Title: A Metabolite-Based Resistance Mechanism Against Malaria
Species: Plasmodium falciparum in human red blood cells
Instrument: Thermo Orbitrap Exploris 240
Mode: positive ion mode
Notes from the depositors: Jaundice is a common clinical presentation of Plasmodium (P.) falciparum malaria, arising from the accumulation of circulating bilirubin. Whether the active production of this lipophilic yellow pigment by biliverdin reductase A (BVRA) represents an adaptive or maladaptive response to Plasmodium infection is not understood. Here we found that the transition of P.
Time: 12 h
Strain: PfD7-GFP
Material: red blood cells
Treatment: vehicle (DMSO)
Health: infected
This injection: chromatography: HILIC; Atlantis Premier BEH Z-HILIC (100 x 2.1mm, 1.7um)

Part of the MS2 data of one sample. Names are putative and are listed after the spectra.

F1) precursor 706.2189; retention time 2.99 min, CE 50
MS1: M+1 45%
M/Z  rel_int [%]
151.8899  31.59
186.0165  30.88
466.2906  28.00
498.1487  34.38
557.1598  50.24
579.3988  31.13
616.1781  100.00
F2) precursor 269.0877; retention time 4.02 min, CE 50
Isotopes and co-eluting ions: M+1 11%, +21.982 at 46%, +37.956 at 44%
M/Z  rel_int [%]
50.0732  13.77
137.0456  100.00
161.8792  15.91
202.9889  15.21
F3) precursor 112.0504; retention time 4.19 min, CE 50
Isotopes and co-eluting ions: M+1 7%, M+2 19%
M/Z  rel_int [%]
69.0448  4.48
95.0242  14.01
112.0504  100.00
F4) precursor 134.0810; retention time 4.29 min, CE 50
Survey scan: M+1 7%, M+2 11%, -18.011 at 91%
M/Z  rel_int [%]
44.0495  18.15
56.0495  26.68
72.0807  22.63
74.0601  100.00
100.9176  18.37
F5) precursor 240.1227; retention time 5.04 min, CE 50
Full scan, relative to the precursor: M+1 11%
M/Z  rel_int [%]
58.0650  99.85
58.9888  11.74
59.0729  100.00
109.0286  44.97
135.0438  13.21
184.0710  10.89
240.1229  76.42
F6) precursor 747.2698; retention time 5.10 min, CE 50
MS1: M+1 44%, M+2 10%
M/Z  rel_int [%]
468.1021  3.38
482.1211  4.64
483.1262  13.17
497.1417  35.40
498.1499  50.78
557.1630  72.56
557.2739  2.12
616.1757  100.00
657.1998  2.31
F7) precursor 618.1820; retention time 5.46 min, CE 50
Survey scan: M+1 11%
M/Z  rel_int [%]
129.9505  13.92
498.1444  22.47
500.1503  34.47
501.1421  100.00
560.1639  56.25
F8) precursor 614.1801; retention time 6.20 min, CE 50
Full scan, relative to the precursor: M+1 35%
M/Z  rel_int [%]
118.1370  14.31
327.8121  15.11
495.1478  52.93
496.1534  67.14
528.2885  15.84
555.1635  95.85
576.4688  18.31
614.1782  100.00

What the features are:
F1 (706.2189): No annotation.
F2 (269.0877): Composition C10H13N4O5+; not identified further. Estimated probability 0.95.
Ranked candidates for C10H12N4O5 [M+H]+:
- 37% Inosine, O=c1nc[nH]c2c1ncn2C1OC(CO)C(O)C1O
- 7% Allopurinol riboside, OCC1OC(n2ncc3c(O)ncnc32)C(O)C1O
- 56% none of these
Assigned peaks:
- 137.0456 C5H5N4O+
F3 (112.0504): Composition C4H6N3O+; not identified further. Possibly formed in the source.
Assigned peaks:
- 112.0504 C4H6N3O+ (precursor)
- 95.0242 C4H3N2O+ loss of NH3
- 69.0448 C3H5N2+ loss of HNCO
F4 (134.0810): Likely formula C5H11NO3 ([M+H]+, ion C5H12NO3+). Class: Carboxylic acids and derivatives. Estimated probability 0.98.
Assigned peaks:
- 74.0601 C3H8NO+ loss of C2H4O2
- 72.0807 C4H10N+ loss of CH2O3
- 56.0495 C3H6N+ loss of C2H6O3
- 44.0495 C2H6N+ loss of C3H6O3
F5 (240.1227): Composition C12H18NO4+; not identified further.
Assigned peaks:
- 240.1229 C12H18NO4+ (precursor)
- 135.0438 C8H7O2+
- 109.0286 C6H5O2+
- 58.0650 C3H8N+
F6 (747.2698): Formula only (level 4): C33H37F3N8O9, [M+H]+.
F7 (618.1820): Unknown.
F8 (614.1801): Formula only (level 4): C24H26F3N7O9, [M+H]+.
Assigned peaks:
- 614.1782 C24H27F3N7O9+ (precursor)
- 555.1635 C22H25F2N6O9+ loss of C2H2FN
- 495.1478 C22H22F3N4O6+
